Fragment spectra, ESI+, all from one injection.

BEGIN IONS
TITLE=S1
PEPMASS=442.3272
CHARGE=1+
114.0912 100 C6H12NO+
209.1647 5 C12H21N2O+
227.1751 10 C12H23N2O2+
228.1592 36 C12H22NO3+
245.1857 11 C12H25N2O3+ (C11H19NO2 lost)
311.2319 4 C17H31N2O3+ (C6H13NO2 lost)
340.2590 7 C18H34N3O3+ (C5H10O2 lost)
341.2424 26 C18H33N2O4+ (C5H11NO lost)
358.2695 8 C18H36N3O4+ (C5H8O lost)
424.3165 10 C23H42N3O4+ (H2O lost)
442.3270 42 precursor
END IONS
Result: Ion C23H44N3O5+, likely [M+H]+ of C23H43N3O5; structure open. (p = 0.83). It comes off at 233 s.

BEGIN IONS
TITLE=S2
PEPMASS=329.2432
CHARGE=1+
114.0912 100 C6H12NO+
132.1018 6 C6H14NO2+ (C11H19NO2 lost)
197.1646 4 C11H21N2O+ (C6H12O3 lost)
227.1752 6 C12H23N2O2+ (C5H10O2 lost)
228.1591 19 C12H22NO3+ (C5H11NO lost)
245.1857 9 C12H25N2O3+ (C5H8O lost)
311.2325 5 C17H31N2O3+ (H2O lost)
329.2431 20 precursor
END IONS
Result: Ion C17H33N2O4+, likely [M+H]+ of C17H32N2O4; structure open. Class: Fatty Acyls. (p = 0.97). It comes off at 222 s.
Candidates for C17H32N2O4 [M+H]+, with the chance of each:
CCCCC(=O)NCCCCCC(=O)NCCCCCC(=O)O (in silico), p=0.10
CC(C)CC(=O)NCCCCCC(=O)NCCCCCC(=O)O (in silico), p=0.05
something else, p=0.85

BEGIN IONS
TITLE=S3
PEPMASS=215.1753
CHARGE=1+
109.1011 4
114.0912 100 C6H12NO+ (C5H11NO lost)
131.1178 9 C6H15N2O+ (C5H8O lost)
137.0960 5
154.1225 27 C9H16NO+ (C2H7NO lost)
172.1330 14
215.1752 6 precursor
END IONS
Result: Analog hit: Ornithine-C5:0 | CCCCC(=O)NC(CCCN)C(=O)O | [M+H]+ | delta -1.9793 | +CH2 -O. Formula C11H22N2O2, [M+H]+. The scaffold is a hypothesis. It comes off at 169 s.

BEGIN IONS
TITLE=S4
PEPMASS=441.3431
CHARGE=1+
114.0912 100 C6H12NO+
131.1178 6 C6H15N2O+
209.1646 4 C12H21N2O+
226.1911 7 C12H24N3O+
227.1751 22 C12H23N2O2+
228.1591 14 C12H22NO3+
244.2016 12 C12H26N3O2+ (C11H19NO2 lost)
339.2750 6 C18H35N4O2+ (C5H10O2 lost)
340.2582 12 C18H34N3O3+ (C5H11NO lost)
341.2414 11
357.2854 7 C18H37N4O3+ (C5H8O lost)
423.3325 4 C23H43N4O3+ (H2O lost)
424.3165 4 C23H42N3O4+ (NH3 lost)
441.3430 52 precursor
END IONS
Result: Ion formula probably C23H45N4O4+. (p = 0.68). It comes off at 214 s.

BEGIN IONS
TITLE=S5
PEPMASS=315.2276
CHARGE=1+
100.0756 16 C5H10NO+
114.0912 100 C6H12NO+
118.0860 7 C5H12NO2+ (C11H19NO2 lost)
149.0595 18 C9H9O2+ (C7H22N2O2 lost)
213.1594 4 C11H21N2O2+ (C5H10O2 lost)
214.1435 15 C11H20NO3+ (C5H11NO lost)
231.1700 11 C11H23N2O3+ (C5H8O lost)
315.2272 21 precursor
END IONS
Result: Ion C16H31N2O4+, likely [M+H]+ of C16H30N2O4; structure open. (p = 0.97). It comes off at 206 s.

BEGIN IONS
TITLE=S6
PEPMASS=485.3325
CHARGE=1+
96.0807 6 C6H10N+
114.0913 100 C6H12NO+
115.0947 4
131.1178 8 C6H15N2O+
209.1647 8 C12H21N2O+
226.1915 7 C12H24N3O+
227.1752 47 C12H23N2O2+
228.1591 30 C12H22NO3+
244.2016 12 C12H26N3O2+
340.2589 49 C18H34N3O3+ (C6H11NO3 lost)
341.2396 16 C13H33N4O6+ (C11H12 lost)
467.3224 28 C24H43N4O5+ (H2O lost)
468.3157 7
485.3331 53 precursor
END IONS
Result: Ion C24H45N4O6+, likely [M+H]+ of C24H44N4O6; structure open. Class: Carboxylic acids and derivatives. (p = 0.92). It comes off at 180 s.

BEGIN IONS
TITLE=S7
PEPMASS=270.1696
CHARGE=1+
85.0283 28 C4H5O2+ (C10H19NO2 lost)
99.0440 72 C5H7O2+ (C9H17NO2 lost)
147.1166 36 C11H15+ (C3H9NO4 lost)
157.1010 28 C12H13+ (C2H11NO4 lost)
165.0696 33
171.1166 49 C13H15+ (CH9NO4 lost)
183.0803 39
189.1272 80 C13H17O+ (CH7NO3 lost)
199.1115 34 C14H15O+ (H9NO3 lost)
206.1537 31 C13H20NO+ (CH2O2 + H2O lost)
211.0752 48
216.1380 29 C14H18NO+ (3 H2O lost)
217.1220 100 C14H17O2+ (2 H2O + NH3 lost)
234.1482 25 C14H20NO2+ (2 H2O lost)
END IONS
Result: Composition C14H24NO4+; not identified further. (p = 1.00). It comes off at 212 s.

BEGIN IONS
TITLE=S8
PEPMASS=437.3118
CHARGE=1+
114.0913 59 C6H12NO+
131.1177 8 C6H15N2O+
152.1068 32 C9H14NO+
166.1223 11 C10H16NO+
176.1068 20 C11H14NO+
193.1335 9 C11H17N2O+
194.1174 100 C11H16NO2+
226.1913 10 C12H24N3O+
227.1752 27 C12H23N2O2+
228.1593 14 C12H22NO3+
244.2018 13 C12H26N3O2+ (C11H15NO2 lost)
264.1679 9
392.2156 11
437.3112 93 precursor
END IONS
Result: Ion C23H41N4O4+, likely [M+H]+ of C23H40N4O4; structure open. (p = 0.74). It comes off at 180 s.

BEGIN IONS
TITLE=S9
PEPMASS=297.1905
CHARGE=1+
59.0494 89 C3H7O+
87.0440 6 C4H7O2+
89.0596 87 C4H9O2+
103.0753 100 C5H11O2+ (C8H18O5 lost)
133.0858 40 C6H13O3+ (C7H16O4 lost)
147.1014 19 C7H15O3+ (C6H14O4 lost)
177.1120 8 C8H17O4+ (C5H12O3 lost)
297.1921 7 precursor
END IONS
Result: Composition C13H29O7+; not identified further. (p = 1.00). It comes off at 153 s.

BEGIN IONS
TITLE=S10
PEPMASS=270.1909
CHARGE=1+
59.0494 72 C3H7O+
89.0596 66 C4H9O2+ (C7H19NO4 lost)
103.0753 100 C5H11O2+ (C6H17NO4 lost)
114.0913 8
133.0858 42 C6H13O3+ (C5H15NO3 lost)
147.1015 29 C7H15O3+ (C4H13NO3 lost)
177.1120 9 C8H17O4+ (C3H11NO2 lost)
253.1644 74 C11H25O6+ (NH3 lost)
254.1679 5
END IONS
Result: 2,5,8,11,14-Pentaoxahexadecan-16-ol, COCCOCCOCCOCCOCCO; C11H24O6, [M+NH4]+. No standard was run. (p = 0.93). It comes off at 137 s.
Candidates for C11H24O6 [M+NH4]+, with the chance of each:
2,5,8,11,14-Pentaoxahexadecan-16-ol, COCCOCCOCCOCCOCCO, p=0.93
something else, p=0.07

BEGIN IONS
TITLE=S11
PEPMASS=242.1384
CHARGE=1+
95.0491 11 C6H7O+ (C6H13NO3 lost)
99.0440 25 C5H7O2+ (C7H13NO2 lost)
114.0912 36 C6H12NO+ (C6H8O3 lost)
119.0854 42 C9H11+ (C3H9NO4 lost)
133.1011 20 C10H13+ (C2H7NO4 lost)
143.0855 12 C11H11+ (CH9NO4 lost)
147.0804 13 C10H11O+ (C2H9NO3 lost)
161.0959 100 C11H13O+ (CH7NO3 lost)
163.1115 18 C11H15O+ (CH5NO3 lost)
178.1224 38 C11H16NO+ (CH2O2 + H2O lost)
179.1066 46 C11H15O2+ (CH5NO2 lost)
189.0909 38 C12H13O2+ (2 H2O + NH3 lost)
206.1171 13 C12H16NO2+ (2 H2O lost)
207.1014 59 C12H15O3+ (H2O + NH3 lost)
END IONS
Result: Composition C12H20NO4+; not identified further. (p = 1.00). It comes off at 169 s.

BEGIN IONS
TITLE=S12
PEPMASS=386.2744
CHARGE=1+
59.0494 92 C3H7O+
87.0440 18 C4H7O2+
89.0596 92 C4H9O2+
90.0629 5
103.0753 100 C5H11O2+
104.0785 6
114.0912 30
133.0858 51 C6H13O3+
147.1014 34 C7H15O3+
177.1120 14 C8H17O4+
255.1703 12
341.2166 30 C15H33O8+ (C2H7N lost)
368.2161 5
386.2730 25 precursor
END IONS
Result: Composition C17H40NO8+; not identified further. (p = 1.00). It comes off at 176 s.

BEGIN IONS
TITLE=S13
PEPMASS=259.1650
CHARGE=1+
70.0281 4 C3H4NO+ (C9H19NO3 lost)
154.1225 32 C9H16NO+ (C3H7NO3 lost)
172.1329 10 C9H18NO2+ (C3H5NO2 lost)
180.1381 10 C11H18NO+ (CH5NO3 lost)
198.1489 6 C11H20NO2+ (CH3NO2 lost)
223.1440 100 C12H19N2O2+ (2 H2O lost)
224.1470 7
241.1545 61 C12H21N2O3+ (H2O lost)
259.1657 20 precursor
END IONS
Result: Ion C12H23N2O4+, likely [M+H]+ of C12H22N2O4; structure open. (p = 0.91). It comes off at 200 s.

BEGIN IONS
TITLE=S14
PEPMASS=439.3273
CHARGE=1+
96.0807 7 C6H10N+
112.0756 7 C6H10NO+
114.0913 100 C6H12NO+
131.1178 8 C6H15N2O+
208.1331 27 C12H18NO2+
224.1755 6 C12H22N3O+
225.1596 24 C12H21N2O2+
227.1752 6 C12H23N2O2+
228.1592 7 C12H22NO3+
242.1862 7 C12H24N3O2+ (C11H19NO2 lost)
244.2017 5 C12H26N3O2+ (C11H17NO2 lost)
328.2591 21 C17H34N3O3+ (C6H9NO lost)
338.2432 21 C18H32N3O3+ (C5H11NO lost)
439.3309 7 precursor
END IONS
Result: Best formula C23H42N4O4 as [M+H]+; not identified further. It comes off at 199 s.

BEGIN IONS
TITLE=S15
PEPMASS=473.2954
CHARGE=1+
59.0494 94 C3H7O+
87.0440 14 C4H7O2+
89.0596 98 C4H9O2+
103.0753 100 C5H11O2+
133.0858 53 C6H13O3+
147.1014 29 C7H15O3+
177.1120 12 C8H17O4+
END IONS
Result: Composition C21H45O11+; not identified further. (p = 0.94). It comes off at 199 s.

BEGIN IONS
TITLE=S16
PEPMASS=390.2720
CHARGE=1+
57.0701 3 C4H9+
71.0855 4 C5H11+
89.0595 1
99.0439 1 C5H7O2+
114.0912 5 C6H12NO+
149.0231 22 C8H5O3+
167.0336 3
331.2086 2
333.1683 1
390.2718 100 precursor
END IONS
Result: Composition C20H37N3NaO3+; not identified further. Class: Fatty Acyls. This ion alone may not settle the call. (p = 0.96). It comes off at 234 s.

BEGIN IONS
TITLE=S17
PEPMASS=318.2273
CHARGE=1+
76.0393 100 C2H6NO2+
81.0698 15 C6H9+
95.0854 20 C7H11+
107.0854 9 C8H11+
109.1011 17 C8H13+
114.0913 22 C6H12NO+
123.1168 9 C9H15+ (C7H17NO5 lost)
133.1011 10 C10H13+ (C6H19NO5 lost)
147.1167 7 C11H15+ (C5H17NO5 lost)
173.0807 18 C8H13O4+ (C8H19NO lost)
189.1636 32 C14H21+ (C2H11NO5 lost)
207.1740 21 C14H23O+ (C2H9NO4 lost)
282.2060 51 C16H28NO3+ (2 H2O lost)
300.2169 8 C16H30NO4+ (H2O lost)
END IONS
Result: Ion C16H32NO5+, likely [M+H]+ of C16H31NO5; structure open. (p = 0.95). It comes off at 218 s.

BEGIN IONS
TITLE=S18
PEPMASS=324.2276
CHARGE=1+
96.0806 7
98.0599 6 C5H8NO+
110.0600 6 C6H8NO+
114.0913 39 C6H12NO+
131.1178 11 C6H15N2O+ (C11H15NO2 lost)
152.1068 41 C9H14NO+ (C8H16N2O2 lost)
166.1224 6 C10H16NO+ (C7H14N2O2 lost)
176.1067 20
193.1335 8 C11H17N2O+ (C6H13NO2 lost)
194.1174 100 C11H16NO2+ (C6H14N2O lost)
195.1209 7
209.1648 8
210.1680 15
324.2277 55 precursor
END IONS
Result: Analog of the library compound (CC(=O)NCCCCNCc1ccco1); mass difference +113.0841, +C6H11NO. Formula C17H29N3O3, [M+H]+. The formula is firmer than the structure. It comes off at 150 s.

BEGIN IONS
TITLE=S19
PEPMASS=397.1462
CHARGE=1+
114.0912 4
140.0683 3
167.0701 8 C9H11O3+
185.0421 4 C6H10NaO5+
208.1326 2
234.0861 12 C11H15NaO4+•
235.0937 13 C11H16NaO4+ (C6H10O5 lost)
236.0962 1
244.2012 1
338.2433 4
345.1324 1
378.2358 6
379.2384 2
397.1461 100 precursor
END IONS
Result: Ion C17H26NaO9+, likely [M+Na]+ of C17H26O9; structure open. (p = 0.93). It comes off at 133 s.

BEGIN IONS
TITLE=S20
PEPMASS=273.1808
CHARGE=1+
168.1381 39 C10H18NO+ (C3H7NO3 lost)
186.1487 8 C10H20NO2+ (C3H5NO2 lost)
194.1538 13 C12H20NO+ (CH5NO3 lost)
212.1642 5 C12H22NO2+ (CH3NO2 lost)
233.0783 4
237.1594 100 C13H21N2O2+ (2 H2O lost)
238.1628 8
255.1700 48 C13H23N2O3+ (H2O lost)
256.1738 4
END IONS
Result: Ion C13H25N2O4+, likely [M+H]+ of C13H24N2O4; structure open. Class: Fatty Acyls. (p = 0.87). It comes off at 221 s.

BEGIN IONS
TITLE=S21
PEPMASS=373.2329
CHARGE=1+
89.0596 7 C4H9O2+
114.0913 85 C6H12NO+
132.1019 5 C6H14NO2+
133.0858 5 C6H13O3+
228.1593 100 C12H22NO3+ (C6H11NO3 lost)
229.1628 8
242.1382 4 C12H20NO4+ (C6H13NO2 lost)
245.1856 4 C12H25N2O3+ (C6H8O3 lost)
355.2223 18 C18H31N2O5+ (H2O lost)
373.2327 15 precursor
END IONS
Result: Ion C18H33N2O6+, likely [M+H]+ of C18H32N2O6; structure open. (p = 0.99). It comes off at 186 s.
Candidates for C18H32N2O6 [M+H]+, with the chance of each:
O=C(O)CCCCCNC(=O)CCCCCNC(=O)CCCCC(=O)O (in silico), p=0.16
O=C(O)CCCCCNC(=O)CCCCC(=O)NCCCCCC(=O)O, p=0.05
something else, p=0.79

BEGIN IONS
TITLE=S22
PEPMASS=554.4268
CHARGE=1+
114.0912 100 C6H12NO+
209.1647 10 C12H21N2O+
226.1911 8 C12H24N3O+
227.1751 27 C12H23N2O2+
228.1591 23 C12H22NO3+
244.2017 10 C12H26N3O2+
339.2749 7 C18H35N4O2+
340.2585 15 C18H34N3O3+
341.2419 16 C16H31N5O3+•
357.2856 10 C18H37N4O3+ (C11H19NO2 lost)
452.3592 6 C24H46N5O3+ (C5H10O2 lost)
453.3432 9 C24H45N4O4+ (C5H11NO lost)
454.3272 7 C24H44N3O5+ (C5H12N2 lost)
554.4276 68 precursor
END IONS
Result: Ion C29H56N5O5+, likely [M+H]+ of C29H55N5O5; structure open. (p = 0.98). It comes off at 224 s.

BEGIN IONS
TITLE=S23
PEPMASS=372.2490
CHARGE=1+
89.0596 36
114.0913 100 C6H12NO+
131.1178 9 C6H15N2O+
133.0858 20
177.1121 5
227.1752 86 C12H23N2O2+ (C6H11NO3 lost)
228.1591 28 C12H22NO3+ (C6H12N2O2 lost)
228.1790 6
244.2018 5 C12H26N3O2+ (C6H8O3 lost)
354.2384 29 C18H32N3O4+ (H2O lost)
355.2214 4 C18H31N2O5+ (NH3 lost)
372.2491 31 precursor
END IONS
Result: Ion formula probably C18H34N3O5+. (p = 0.76). It comes off at 164 s.

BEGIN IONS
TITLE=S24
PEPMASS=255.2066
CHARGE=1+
58.0653 6 C3H8N+ (C11H19NO2 lost)
114.0912 100 C6H12NO+ (C8H15NO lost)
153.1384 6 C9H17N2+ (C5H10O2 lost)
154.1224 50 C9H16NO+ (C5H11NO lost)
171.1489 37 C9H19N2O+ (C5H8O lost)
255.2063 36 precursor
END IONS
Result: Composition C14H27N2O2+; not identified further. Class: Fatty Acyls. (p = 1.00). It comes off at 218 s.

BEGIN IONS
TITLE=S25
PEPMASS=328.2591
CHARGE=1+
114.0912 100 C6H12NO+
131.1178 8 C6H15N2O+ (C11H19NO2 lost)
227.1751 14 C12H23N2O2+ (C5H11NO lost)
228.1591 5 C12H22NO3+ (C5H12N2 lost)
244.2016 8 C12H26N3O2+ (C5H8O lost)
328.2590 32 precursor
END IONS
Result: Composition C17H34N3O3+; not identified further. (p = 0.99). It comes off at 198 s.

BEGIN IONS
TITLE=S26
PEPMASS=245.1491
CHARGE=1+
97.1012 12 C7H13+ (C4H8N2O4 lost)
116.1069 21 C6H14NO+ (C5H7NO3 lost)
125.0960 16 C8H13O+ (C3H8N2O3 lost)
140.1069 14 C8H14NO+ (C3H7NO3 lost)
158.1173 10 C8H16NO2+ (C3H5NO2 lost)
166.1223 13 C10H16NO+ (CH5NO3 lost)
182.1174 17 C10H16NO2+ (CH5NO2 lost)
184.1331 17 C10H18NO2+ (CH3NO2 lost)
189.1120 25 C9H17O4+ (C2H4N2 lost)
200.1280 10 C10H18NO3+ (CH3NO lost)
209.1284 100 C11H17N2O2+ (2 H2O lost)
227.1390 67 C11H19N2O3+ (H2O lost)
228.1228 12 C11H18NO4+ (NH3 lost)
245.1507 37 precursor
END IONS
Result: Composition C11H21N2O4+; not identified further. (p = 0.99). It comes off at 172 s.

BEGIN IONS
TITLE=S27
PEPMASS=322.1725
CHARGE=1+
89.0595 4
201.1119 6 C10H17O4+ (C4H8N3Na lost)
202.1152 9 C6H17N3NaO3+ (C8H8O lost)
241.0151 4
259.0260 12
276.1678 56 C13H23N3NaO2+ (CH2O2 lost)
282.0421 4
294.1791 12 C13H25N3NaO3+ (CO lost)
295.1620 18 C13H24N2NaO4+ (HCN lost)
299.0527 2
303.1414 28
304.1443 5
305.1366 6
322.1731 100 precursor
END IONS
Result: Composition C14H25N3NaO4+; not identified further. (p = 0.97). It comes off at 124 s.

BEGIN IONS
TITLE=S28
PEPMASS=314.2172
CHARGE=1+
59.0494 69 C3H7O+
89.0596 72 C4H9O2+
91.0542 47 C7H7+
92.0575 9
103.0753 100 C5H11O2+
105.0334 7 C7H5O+
114.0913 21
133.0858 49 C6H13O3+ (C7H19NO4 lost)
147.1014 32 C7H15O3+ (C6H17NO4 lost)
149.0233 18
149.0596 49 C9H9O2+ (C4H23NO5 lost)
150.0267 5
177.1121 14
297.1905 64 C13H29O7+ (NH3 lost)
END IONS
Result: Composition C13H32NO7+; not identified further. (p = 1.00). It comes off at 164 s.

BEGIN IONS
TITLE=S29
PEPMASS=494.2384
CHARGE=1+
107.0490 100 C7H7O+
114.0913 11
133.0647 64 C9H9O+
149.0596 12 C9H9O2+
165.0907 6 C10H13O2+
177.0908 12 C11H13O2+
181.0492 5 C9H9O4+
191.1066 14 C12H15O2+
296.1360 5
297.1483 28 C19H21O3+ (C6H15NO6 lost)
315.1584 9 C19H23O4+ (C6H13NO5 lost)
END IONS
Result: Composition C25H36NO9+; not identified further. Class: Diarylheptanoids. (p = 1.00). It comes off at 218 s.

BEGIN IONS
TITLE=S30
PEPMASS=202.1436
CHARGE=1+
57.0701 7 C4H9+ (C6H11NO3 lost)
74.0964 8 C4H12N+ (C6H8O3 lost)
85.0648 8 C5H9O+ (C5H11NO2 lost)
95.0853 4 C7H11+ (C3H9NO3 lost)
100.0756 93 C5H10NO+ (C5H10O2 lost)
101.0597 8 C5H9O2+ (C5H11NO lost)
111.0441 6 C6H7O2+ (C4H13NO lost)
118.0862 6 C5H12NO2+ (C5H8O lost)
129.0546 5 C6H9O3+ (C4H11N lost)
137.9868 6
156.1382 70 C9H18NO+ (CH2O2 lost)
157.1417 5
184.1331 100 C10H18NO2+ (H2O lost)
185.1365 7
END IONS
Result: Ion C10H20NO3+, likely [M+H]+ of C10H19NO3; structure open. (p = 0.95). It comes off at 182 s.

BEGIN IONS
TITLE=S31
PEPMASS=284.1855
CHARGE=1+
107.0490 51 C7H7O+ (C8H19NO3 lost)
147.0802 14 C10H11O+ (C5H15NO3 lost)
171.1166 22 C13H15+ (C2H11NO4 lost)
185.1323 28 C14H17+ (CH9NO4 lost)
189.1272 15 C13H17O+ (C2H9NO3 lost)
203.1429 44 C14H19O+ (CH7NO3 lost)
213.1272 32 C15H17O+ (H9NO3 lost)
221.1533 14 C14H21O2+ (CH5NO2 lost)
230.1536 21 C15H20NO+ (3 H2O lost)
231.1377 100 C15H19O2+ (2 H2O + NH3 lost)
248.1641 41 C15H22NO2+ (2 H2O lost)
249.1478 50 C15H21O3+ (H2O + NH3 lost)
253.0856 22
266.1745 23 C15H24NO3+ (H2O lost)
END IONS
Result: Composition C15H26NO4+; not identified further. (p = 1.00). It comes off at 234 s.

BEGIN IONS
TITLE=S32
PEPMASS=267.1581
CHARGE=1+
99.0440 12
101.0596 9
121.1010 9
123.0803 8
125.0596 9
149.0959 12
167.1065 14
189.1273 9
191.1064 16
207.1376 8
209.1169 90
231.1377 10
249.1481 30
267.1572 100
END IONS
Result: Unknown. It comes off at 203 s.

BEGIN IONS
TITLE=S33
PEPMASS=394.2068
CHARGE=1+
83.0840 18
101.0581 12
111.0424 17
111.0788 16
114.0897 14
129.0544 15 C6H9O3+
157.0857 14 C8H13O3+
175.0963 36 C8H15O4+
185.0807 28 C9H13O4+
203.0912 29 C9H15O5+ (C8H17NO4 lost)
213.1118 100 C11H17O4+ (C6H15NO5 lost)
231.1223 59 C11H19O5+ (C6H13NO4 lost)
359.1696 78 C17H27O8+ (H2O + NH3 lost)
360.1730 10
END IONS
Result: Ion C17H32NO9+, likely [M+NH4]+ of C17H28O9; structure open. (p = 0.97). It comes off at 230 s.

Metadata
Source given for the study: built environment
MS platform: Q Exactive
Surface location: couch_Rarmrest
Extract: 50% ethanol
Method: C18 positive ESI Q Exactive Plus
Setting: office building
Material: cloth surface swab
Dataset: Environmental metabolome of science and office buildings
